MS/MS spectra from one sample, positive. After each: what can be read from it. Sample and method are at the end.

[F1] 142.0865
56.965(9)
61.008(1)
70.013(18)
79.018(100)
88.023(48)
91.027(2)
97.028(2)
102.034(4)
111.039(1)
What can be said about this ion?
No confident match or formula. Observed at 0.4 min.

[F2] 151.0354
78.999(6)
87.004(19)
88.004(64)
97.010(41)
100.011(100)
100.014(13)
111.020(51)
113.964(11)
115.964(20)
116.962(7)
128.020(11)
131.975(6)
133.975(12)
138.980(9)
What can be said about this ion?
Unknown. Observed at 0.4 min.

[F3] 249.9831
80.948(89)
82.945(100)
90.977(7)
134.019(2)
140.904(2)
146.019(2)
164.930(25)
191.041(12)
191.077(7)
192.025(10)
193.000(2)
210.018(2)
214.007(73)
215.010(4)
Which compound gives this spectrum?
No annotation. Observed at 0.5 min.

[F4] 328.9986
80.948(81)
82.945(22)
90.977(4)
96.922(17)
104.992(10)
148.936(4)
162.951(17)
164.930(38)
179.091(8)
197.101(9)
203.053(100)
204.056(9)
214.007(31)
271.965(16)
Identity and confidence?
No confident match or formula. Observed at 0.5 min.

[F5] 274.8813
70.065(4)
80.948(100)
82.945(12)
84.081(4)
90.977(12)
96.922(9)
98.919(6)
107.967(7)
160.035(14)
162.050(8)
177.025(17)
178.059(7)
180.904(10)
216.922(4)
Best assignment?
No confident match or formula. Observed at 0.5 min.

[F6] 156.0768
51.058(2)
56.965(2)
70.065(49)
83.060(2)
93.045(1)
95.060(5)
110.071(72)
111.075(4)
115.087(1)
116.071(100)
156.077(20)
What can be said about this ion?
Main product ions: 116.071 C5H10NO2+, 110.071 C5H8N3+, 95.060 C5H7N2+, 70.065 C4H8N+. Composition C6H10N3O2+; not identified further. Observed at 0.5 min.

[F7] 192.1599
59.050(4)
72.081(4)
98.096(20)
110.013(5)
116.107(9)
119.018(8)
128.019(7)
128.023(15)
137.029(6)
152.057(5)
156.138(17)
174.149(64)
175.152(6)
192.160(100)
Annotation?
Main product ions: 174.149 C9H20NO2+, 156.138 C9H18NO+, 98.096 C6H12N+. C9H22NO3+; most likely C9H21NO3 as [M+H]+. No structure assigned. Observed at 0.6 min.

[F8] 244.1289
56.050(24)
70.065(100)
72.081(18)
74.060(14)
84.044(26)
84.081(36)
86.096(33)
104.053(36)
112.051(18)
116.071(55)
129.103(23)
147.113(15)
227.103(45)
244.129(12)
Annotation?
Fragment formulas: 227.103 C10H15N2O4+, 116.071 C5H10NO2+, 70.065 C4H8N+. Composition C10H18N3O4+; not identified further. Class: Carboxylic acids and derivatives. Observed at 0.6 min.

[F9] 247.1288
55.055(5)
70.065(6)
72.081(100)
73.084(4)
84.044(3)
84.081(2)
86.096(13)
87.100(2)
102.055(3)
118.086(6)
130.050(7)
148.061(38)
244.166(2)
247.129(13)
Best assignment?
Assigned ions: 148.061 C5H10NO4+, 130.050 C5H8NO3+, 102.055 C4H8NO2+, 84.044 C4H6NO+, 72.081 C4H10N+, 55.055 C4H7+. Val-Glu, C10H18N2O5, [M+H]+, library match (level 2). SMILES CC(C)C(N)C(=O)NC(CCC(=O)O)C(=O)O. Class: Organic acids and derivatives / Carboxylic acids and derivatives. Observed at 0.6 min.

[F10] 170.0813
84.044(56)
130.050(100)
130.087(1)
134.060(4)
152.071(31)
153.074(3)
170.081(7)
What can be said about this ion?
Fragments: 152.071 C8H10NO2+, 134.060 C8H8NO+, 130.050 C5H8NO3+, 84.044 C4H6NO+. Composition C8H12NO3+; not identified further. Observed at 0.7 min.

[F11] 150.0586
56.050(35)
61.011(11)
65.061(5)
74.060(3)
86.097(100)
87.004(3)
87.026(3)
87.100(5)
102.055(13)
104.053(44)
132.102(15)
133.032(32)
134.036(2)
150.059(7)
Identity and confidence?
Peaks explained: 133.032 C5H9O2S+, 104.053 C4H10NS+, 102.055 C4H8NO2+, 86.097 C5H12N+, 61.011 C2H5S+, 56.050 C3H6N+. Composition C5H12NO2S+; not identified further. Observed at 0.8 min.

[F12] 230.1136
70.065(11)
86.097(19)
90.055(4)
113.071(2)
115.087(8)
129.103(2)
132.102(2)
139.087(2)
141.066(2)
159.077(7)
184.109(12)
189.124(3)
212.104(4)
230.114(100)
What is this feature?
Fragment formulas: 184.109 C8H14N3O2+, 115.087 C5H11N2O+, 86.097 C5H12N+, 70.065 C4H8N+. Composition C9H16N3O4+; not identified further. Observed at 0.8 min.

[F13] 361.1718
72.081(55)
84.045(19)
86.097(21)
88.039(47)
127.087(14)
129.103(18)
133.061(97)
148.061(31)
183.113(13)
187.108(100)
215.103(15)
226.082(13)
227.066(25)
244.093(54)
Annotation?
C14H25N4O7+; most likely C14H24N4O7 as [M+H]+. No structure assigned. Observed at 0.8 min.

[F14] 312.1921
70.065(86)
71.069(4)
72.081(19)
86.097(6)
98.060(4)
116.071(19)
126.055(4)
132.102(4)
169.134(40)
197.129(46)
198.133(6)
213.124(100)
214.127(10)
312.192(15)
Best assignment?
Diagnostic: 70.065 pyrrolinium (proline/pyrrolidine immonium). C15H25N3O4, seen as [M+H]+. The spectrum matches Val-pro-pro, C1CCC(C(=O)O)N1C(=O)C1CCCN1C(=O)C(N)C(C)C (MSI level 2). Belongs to Organic Polymers / Polypeptides. Observed at 0.8 min.

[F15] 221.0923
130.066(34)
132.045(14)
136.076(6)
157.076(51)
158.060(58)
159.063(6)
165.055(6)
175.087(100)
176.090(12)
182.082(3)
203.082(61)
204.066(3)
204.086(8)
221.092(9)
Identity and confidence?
C11H13N2O3+; most likely C11H12N2O3 as [M+H]+. No structure assigned. Observed at 0.8 min.
Possible structures for C11H12N2O3 [M+H]+ (probability): Oxindolylalanine, NC(CC1C(=O)Nc2ccccc21)C(=O)O 38%; 2-amino-3-(3-hydroxyindol-3-yl)propanoic acid, NC(CC1(O)C=Nc2ccccc21)C(=O)O 6%; O=CC1CC2(O)c3ccccc3NC2(O)N1 4%; none of these 52%

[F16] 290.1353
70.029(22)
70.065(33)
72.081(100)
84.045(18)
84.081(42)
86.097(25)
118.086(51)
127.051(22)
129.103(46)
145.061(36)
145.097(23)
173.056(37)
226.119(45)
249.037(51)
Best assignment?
Assigned ions: 226.119 C10H16N3O3+, 129.103 C6H13N2O+, 118.086 C5H12NO2+, 72.081 C4H10N+. C11H20N3O6+; most likely C11H19N3O6 as [M+H]+. No structure assigned. Observed at 0.9 min.
Possible structures for C11H19N3O6 [M+H]+ (probability): Asp-Gly-Val, CC(C)C(NC(=O)CNC(=O)C(N)CC(=O)O)C(=O)O 14%; CC(C)C(NC(=O)CNC(=O)CC(N)C(=O)O)C(=O)O (in silico) 4%; none of these 82%

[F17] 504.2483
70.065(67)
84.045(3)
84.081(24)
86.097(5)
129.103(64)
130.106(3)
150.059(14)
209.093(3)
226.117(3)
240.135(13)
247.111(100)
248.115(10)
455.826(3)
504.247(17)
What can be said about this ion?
Peaks explained: 129.103 C6H13N2O+, 70.065 C4H8N+. Composition C21H38N5O7S+; not identified further. Class: Polypeptides. Observed at 0.9 min.

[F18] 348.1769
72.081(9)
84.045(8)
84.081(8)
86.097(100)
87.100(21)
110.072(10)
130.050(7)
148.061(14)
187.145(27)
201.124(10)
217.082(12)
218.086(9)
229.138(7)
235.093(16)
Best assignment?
Fragments: 187.145 C9H19N2O2+, 86.097 C5H12N+. C14H26N3O7+; most likely C14H25N3O7 as [M+H]+. No structure assigned. Class: Polypeptides. Observed at 0.9 min.
Possible structures for C14H25N3O7 [M+H]+ (probability): Leu-Ser-Glu, CC(C)CC(N)C(=O)NC(CO)C(=O)NC(CCC(=O)O)C(=O)O 14%; none of these 86%

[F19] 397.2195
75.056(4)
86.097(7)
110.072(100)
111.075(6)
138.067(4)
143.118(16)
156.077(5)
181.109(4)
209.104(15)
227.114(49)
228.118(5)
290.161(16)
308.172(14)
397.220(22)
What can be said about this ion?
Peaks explained: 308.172 C14H22N5O3+, 290.161 C14H20N5O2+, 227.114 C9H15N4O3+, 209.104 C9H13N4O2+, 143.118 C7H15N2O+, 110.072 C5H8N3+. C17H29N6O5+; most likely C17H28N6O5 as [M+H]+. No structure assigned. Class: Polypeptides. Observed at 0.9 min.
Possible structures for C17H28N6O5 [M+H]+ (probability): CC(C)CC(NC(=O)CN)C(=O)NC(Cc1cnc[nH]1)C(=O)NC(C)C(=O)O (in silico) 12%; CCC(C)C(NC(=O)CN)C(=O)NC(Cc1cnc[nH]1)C(=O)NC(C)C(=O)O (in silico) 10%; none of these 78%

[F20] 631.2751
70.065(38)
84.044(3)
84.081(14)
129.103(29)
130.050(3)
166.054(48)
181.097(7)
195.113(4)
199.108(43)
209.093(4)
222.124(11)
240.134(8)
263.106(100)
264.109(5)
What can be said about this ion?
Composition C26H43N6O10S+; not identified further. Observed at 0.9 min.

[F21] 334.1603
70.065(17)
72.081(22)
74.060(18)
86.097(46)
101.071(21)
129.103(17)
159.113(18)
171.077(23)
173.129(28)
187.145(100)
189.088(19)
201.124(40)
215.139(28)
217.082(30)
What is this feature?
Main product ions: 187.145 C9H19N2O2+, 86.097 C5H12N+. C13H24N3O7+; most likely C13H23N3O7 as [M+H]+. No structure assigned. Observed at 0.9 min.

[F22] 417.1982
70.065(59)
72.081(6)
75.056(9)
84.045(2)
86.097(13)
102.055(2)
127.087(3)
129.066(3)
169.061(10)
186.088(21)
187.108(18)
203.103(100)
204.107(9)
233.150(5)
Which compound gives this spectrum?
Fragments: 203.103 C8H15N2O4+, 187.108 C8H15N2O3+, 186.088 C7H12N3O3+, 169.061 C7H9N2O3+, 86.097 C5H12N+, 70.065 C4H8N+. C17H29N4O8+; most likely C17H28N4O8 as [M+H]+. No structure assigned. Class: Polypeptides. Observed at 1.0 min.
Possible structures for C17H28N4O8 [M+H]+ (probability): CC(C)C(NC(=O)C(N)CC(=O)O)C(=O)N1CCCC1C(=O)NC(CO)C(=O)O (in silico) 16%; none of these 84%

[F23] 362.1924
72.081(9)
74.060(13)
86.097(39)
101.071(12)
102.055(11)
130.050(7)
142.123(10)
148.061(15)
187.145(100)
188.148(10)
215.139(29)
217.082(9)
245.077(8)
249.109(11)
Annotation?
Fragment formulas: 215.139 C10H19N2O3+, 187.145 C9H19N2O2+, 148.061 C5H10NO4+, 101.071 C4H9N2O+, 86.097 C5H12N+, 74.060 C3H8NO+. C15H28N3O7+; most likely C15H27N3O7 as [M+H]+. No structure assigned. Observed at 1.0 min.
Possible structures for C15H27N3O7 [M+H]+ (probability): Leu-Thr-Glu, CC(C)CC(N)C(=O)NC(C(=O)NC(CCC(=O)O)C(=O)O)C(C)O 12%; Ile-Thr-Glu, CCC(C)C(N)C(=O)NC(C(=O)NC(CCC(=O)O)C(=O)O)C(C)O 9%; none of these 79%

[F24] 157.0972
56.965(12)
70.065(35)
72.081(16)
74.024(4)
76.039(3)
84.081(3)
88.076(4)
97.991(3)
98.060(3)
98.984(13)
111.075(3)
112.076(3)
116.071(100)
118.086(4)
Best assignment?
Composition C7H13N2O2+; not identified further. Class: Carboxylic acids and derivatives. Observed at 1.0 min.

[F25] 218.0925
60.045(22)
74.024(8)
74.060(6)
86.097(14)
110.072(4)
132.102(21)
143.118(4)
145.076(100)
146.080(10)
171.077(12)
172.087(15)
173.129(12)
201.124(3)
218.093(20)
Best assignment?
Peaks explained: 145.076 C9H9N2+, 60.045 C2H6NO+. Tentative composition C11H12N3O2+. Observed at 1.2 min.
Possible structures for C11H11N3O2 [M+H]+ (probability): O=C(O)C1Cc2c([nH]c3ncccc23)CN1 21%; none of these 79%

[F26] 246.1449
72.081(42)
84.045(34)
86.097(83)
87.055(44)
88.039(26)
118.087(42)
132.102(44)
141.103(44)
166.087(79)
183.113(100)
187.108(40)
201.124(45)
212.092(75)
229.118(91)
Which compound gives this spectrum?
Assigned ions: 229.118 C10H17N2O4+, 183.113 C9H15N2O2+, 86.097 C5H12N+. C10H20N3O4+; most likely C10H19N3O4 as [M+H]+. No structure assigned. Class: Carboxylic acids and derivatives. Observed at 1.2 min.

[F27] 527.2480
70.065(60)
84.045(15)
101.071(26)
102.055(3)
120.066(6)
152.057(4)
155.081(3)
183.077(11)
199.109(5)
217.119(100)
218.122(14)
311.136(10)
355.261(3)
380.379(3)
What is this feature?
Main product ions: 217.119 C9H17N2O4+, 101.071 C4H9N2O+, 84.045 C4H6NO+, 70.065 C4H8N+. C22H35N6O9+; most likely C22H34N6O9 as [M+H]+. No structure assigned. Class: Polypeptides. Observed at 1.3 min.
Possible structures for C22H34N6O9 [M+H]+ (probability): CC(NC(=O)C1CCC(=O)N1)C(=O)NC(CCC(N)=O)C(=O)N1CCCC1C(=O)NC(C(=O)O)C(C)O (in silico) 15%; none of these 85%

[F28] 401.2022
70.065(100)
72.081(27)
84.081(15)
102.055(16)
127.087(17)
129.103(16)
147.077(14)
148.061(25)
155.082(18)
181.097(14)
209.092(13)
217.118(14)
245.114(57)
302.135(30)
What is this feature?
Assigned ions: 302.135 C12H20N3O6+, 245.114 C10H17N2O5+, 72.081 C4H10N+, 70.065 C4H8N+. C17H29N4O7+; most likely C17H28N4O7 as [M+H]+. No structure assigned. Observed at 1.3 min.
Possible structures for C17H28N4O7 [M+H]+ (probability): CC(C)C(N)C(=O)NCC(=O)N1CCCC1C(=O)NC(CCC(=O)O)C(=O)O (in silico) 17%; none of these 83%

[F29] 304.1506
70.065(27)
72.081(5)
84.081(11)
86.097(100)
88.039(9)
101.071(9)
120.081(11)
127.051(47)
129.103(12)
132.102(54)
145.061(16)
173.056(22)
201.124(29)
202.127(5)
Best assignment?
Fragment formulas: 201.124 C9H17N2O3+, 132.102 C6H14NO2+, 127.051 C5H7N2O2+, 86.097 C5H12N+. C12H22N3O6+; most likely C12H21N3O6 as [M+H]+. No structure assigned. Observed at 1.3 min.
Possible structures for C12H21N3O6 [M+H]+ (probability): Gly-Asp-Ile, CCC(C)C(NC(=O)C(CC(=O)O)NC(=O)CN)C(=O)O 11%; none of these 89%

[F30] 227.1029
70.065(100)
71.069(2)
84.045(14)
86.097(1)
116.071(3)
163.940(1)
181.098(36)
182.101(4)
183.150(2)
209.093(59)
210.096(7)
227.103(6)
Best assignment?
Fragment formulas: 209.093 C10H13N2O3+, 70.065 C4H8N+. Composition C10H15N2O4+; not identified further. May be an in-source fragment. Observed at 1.4 min.

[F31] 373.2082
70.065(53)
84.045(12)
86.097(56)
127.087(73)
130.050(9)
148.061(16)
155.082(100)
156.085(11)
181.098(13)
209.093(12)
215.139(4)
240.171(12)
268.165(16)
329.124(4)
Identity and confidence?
Peaks explained: 155.082 C7H11N2O2+, 127.087 C6H11N2O+, 86.097 C5H12N+, 70.065 C4H8N+. C16H29N4O6+; most likely C16H28N4O6 as [M+H]+. No structure assigned. Class: Polypeptides. Observed at 1.4 min.

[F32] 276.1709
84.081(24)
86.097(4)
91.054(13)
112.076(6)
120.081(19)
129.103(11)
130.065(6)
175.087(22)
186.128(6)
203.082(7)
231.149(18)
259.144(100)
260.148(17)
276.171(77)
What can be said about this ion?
Fragment formulas: 259.144 C15H19N2O2+, 175.087 C10H11N2O+, 120.081 C8H10N+, 84.081 C5H10N+. Composition C15H22N3O2+; not identified further. Observed at 1.4 min.
Possible structures for C15H21N3O2 [M+H]+ (probability): 3-(4-aminobutyl)-6-benzylpiperazine-2,5-dione, NCCCCC1NC(=O)C(Cc2ccccc2)NC1=O 41%; none of these 59%

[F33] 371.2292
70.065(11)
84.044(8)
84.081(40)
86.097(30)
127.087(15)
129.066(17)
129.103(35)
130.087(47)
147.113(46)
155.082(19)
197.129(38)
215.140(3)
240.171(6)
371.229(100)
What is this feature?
Main product ions: 197.129 C10H17N2O2+, 147.113 C6H15N2O2+, 130.087 C6H12NO2+, 84.081 C5H10N+. Composition C17H31N4O5+; not identified further. Class: Polypeptides. Observed at 1.5 min.
Possible structures (probability): Pyroglutamylisoleucyllysine, CCC(C)C(NC(=O)C1CCC(=O)N1)C(=O)NC(CCCCN)C(=O)O as [M+H]+ 22%; PyroGlu-Leu-Lys, CC(C)CC(NC(=O)C1CCC(=O)N1)C(=O)NC(CCCCN)C(=O)O as [M+H]+ 7%; glutamylisoleucyllysine, CCC(C)C(NC(=O)C(N)CCC(=O)O)C(=O)NC(CCCCN)C(=O)O as [M+H-H2O]+ 4%; glutamylleucyllysine, CC(C)CC(NC(=O)C(N)CCC(=O)O)C(=O)NC(CCCCN)C(=O)O as [M+H-H2O]+ 4%; none of these 63%

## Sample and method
Source: Staphylococcus aureus
MS platform: Q Exactive
Preparation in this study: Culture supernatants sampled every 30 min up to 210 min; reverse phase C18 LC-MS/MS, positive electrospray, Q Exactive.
Study design: Exometabolomics of Staphylococcus aureus USA300 grown in two media, RPMI with 10% LB and cation-adjusted Mueller-Hinton broth, sampled over a time course.
Material: culture supernatant
Method: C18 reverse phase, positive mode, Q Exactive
Medium: RPMI + 10% LB
Time: 180 min
Study: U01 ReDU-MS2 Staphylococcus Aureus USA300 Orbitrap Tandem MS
